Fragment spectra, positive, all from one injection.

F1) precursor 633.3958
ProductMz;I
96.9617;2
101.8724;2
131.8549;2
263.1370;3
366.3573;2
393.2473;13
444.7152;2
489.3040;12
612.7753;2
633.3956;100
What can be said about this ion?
Unassigned. Observed at 236 s.

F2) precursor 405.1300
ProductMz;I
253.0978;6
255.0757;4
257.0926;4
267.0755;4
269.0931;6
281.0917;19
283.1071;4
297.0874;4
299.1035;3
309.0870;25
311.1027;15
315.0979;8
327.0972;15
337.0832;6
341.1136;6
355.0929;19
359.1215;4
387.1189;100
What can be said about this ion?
Best ion formula, uncertain: C19H21N2O8+. Observed at 237 s.
Assigned peaks: m/z 253.0978 C15H13N2O2+ (C4H8O6 lost) | m/z 255.0757 C14H11N2O3+ (C5H10O5 lost) | m/z 257.0926 C14H13N2O3+ (C5H8O5 lost) | m/z 269.0931 C15H13N2O3+ (C4H8O5 lost) | m/z 281.0917 C16H13N2O3+ (C3H8O5 lost) | m/z 283.1071 C16H15N2O3+ (C3H6O5 lost) | m/z 297.0874 C16H13N2O4+ (C3H8O4 lost) | m/z 309.0870 C17H13N2O4+ (C2H8O4 lost) | m/z 311.1027 C17H15N2O4+ (C2H6O4 lost) | m/z 315.0979 C16H15N2O5+ (C3H6O3 lost) | m/z 327.0972 C17H15N2O5+ (C2H6O3 lost) | m/z 337.0832 C18H13N2O5+ (CH8O3 lost) | m/z 341.1136 C18H17N2O5+ (CH2O2 + H2O lost) | m/z 355.0929 C18H15N2O6+ (CH6O2 lost) | m/z 387.1189 C19H19N2O7+ (H2O lost)
Chance of each structure for C19H20N2O8 [M+H]+: O=CNCC(O)c1ccc(O)c(-c2cc(C(O)C(NC=O)C(=O)O)ccc2O)c1 0.44 | other 0.56

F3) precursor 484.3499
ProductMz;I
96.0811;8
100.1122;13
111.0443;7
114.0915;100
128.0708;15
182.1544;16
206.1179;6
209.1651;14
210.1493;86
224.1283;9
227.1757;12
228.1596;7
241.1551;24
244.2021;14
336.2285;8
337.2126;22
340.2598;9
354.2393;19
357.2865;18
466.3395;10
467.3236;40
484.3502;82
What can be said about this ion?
Likely formula C24H45N5O5 ([M+H]+, ion C24H46N5O5+). Observed at 234 s.
Assigned peaks: m/z 96.0811 C6H10N+ | m/z 100.1122 C6H14N+ | m/z 111.0443 C6H7O2+ | m/z 114.0915 C6H12NO+ | m/z 128.0708 C6H10NO2+ | m/z 182.1544 C11H20NO+ | m/z 206.1179 C12H16NO2+ | m/z 209.1651 C12H21N2O+ | m/z 210.1493 C12H20NO2+ | m/z 224.1283 C12H18NO3+ | m/z 227.1757 C12H23N2O2+ | m/z 228.1596 C12H22NO3+ | m/z 241.1551 C12H21N2O3+ | m/z 244.2021 C12H26N3O2+ | m/z 336.2285 C18H30N3O3+ (C6H16N2O2 lost) | m/z 337.2126 C18H29N2O4+ (C6H17N3O lost) | m/z 340.2598 C18H34N3O3+ (C6H12N2O2 lost) | m/z 354.2393 C18H32N3O4+ (C6H14N2O lost) | m/z 357.2865 C18H37N4O3+ (C6H9NO2 lost) | m/z 466.3395 C24H44N5O4+ (H2O lost) | m/z 467.3236 C24H43N4O5+ (NH3 lost) | m/z 484.3502 C24H46N5O5+ precursor

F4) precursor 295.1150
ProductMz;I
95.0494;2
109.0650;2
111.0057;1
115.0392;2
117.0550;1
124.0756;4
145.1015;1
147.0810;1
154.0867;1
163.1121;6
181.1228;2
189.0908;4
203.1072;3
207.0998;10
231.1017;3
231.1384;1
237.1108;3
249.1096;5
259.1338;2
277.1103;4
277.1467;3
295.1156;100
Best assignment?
Composition C13H20NaO6+; not identified further. Observed at 232 s.
Assigned peaks: m/z 95.0494 C6H7O+ | m/z 109.0650 C7H9O+ (C6H11NaO5 lost) | m/z 111.0057 C3H4NaO3+ (C10H16O3 lost) | m/z 115.0392 C5H7O3+ (C8H13NaO3 lost) | m/z 117.0550 C5H9O3+ (C8H11NaO3 lost) | m/z 145.1015 C11H13+ (C2H7NaO6 lost) | m/z 147.0810 C10H11O+ (C3H9NaO5 lost) | m/z 163.1121 C11H15O+ (C2H5NaO5 lost) | m/z 181.1228 C11H17O2+ (C2H3NaO4 lost) | m/z 189.0908 C12H13O2+ (CH7NaO4 lost) | m/z 203.1072 C13H15O2+ (H5NaO4 lost) | m/z 207.0998 C10H16NaO3+ (C3H4O3 lost) | m/z 237.1108 C11H18NaO4+ (C2H2O2 lost) | m/z 249.1096 C12H18NaO4+ (CH2O2 lost) | m/z 295.1156 C13H20NaO6+ precursor

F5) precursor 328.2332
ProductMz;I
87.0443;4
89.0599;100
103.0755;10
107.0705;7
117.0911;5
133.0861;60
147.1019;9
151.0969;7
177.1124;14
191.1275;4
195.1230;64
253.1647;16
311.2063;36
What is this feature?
Likely formula C14H30O7 ([M+NH4]+, ion C14H34NO7+). Likely class: Organooxygen compounds. Observed at 235 s.
Assigned peaks: m/z 89.0599 C4H9O2+ | m/z 103.0755 C5H11O2+ | m/z 107.0705 C4H11O3+ | m/z 117.0911 C6H13O2+ | m/z 133.0861 C6H13O3+ (C8H21NO4 lost) | m/z 147.1019 C7H15O3+ (C7H19NO4 lost) | m/z 151.0969 C6H15O4+ (C8H19NO3 lost) | m/z 177.1124 C8H17O4+ (C6H17NO3 lost) | m/z 195.1230 C8H19O5+ (C6H15NO2 lost) | m/z 253.1647 C11H25O6+ (C3H9NO lost) | m/z 311.2063 C14H31O7+ (NH3 lost)
Chance of each structure for C14H30O7 [M+NH4]+: OCCCOCCOCCOCCOCCOCCCO 0.10 | OCCCOCCCOCCOCCOCCOCCO (in silico) 0.05 | CC(O)COC(C)COCCOCCOCCOCCO (in silico) 0.04 | other 0.81

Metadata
Species: Pseudo-nitzschia delicatissima
MS platform: Q-Exactive
Study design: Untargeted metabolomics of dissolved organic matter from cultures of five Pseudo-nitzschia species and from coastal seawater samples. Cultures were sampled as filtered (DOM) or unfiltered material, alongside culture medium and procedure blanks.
Extract: filtered (DOM)
Material: culture dissolved organic matter
Project: Pseudonitzschia Metabolomes
Accession: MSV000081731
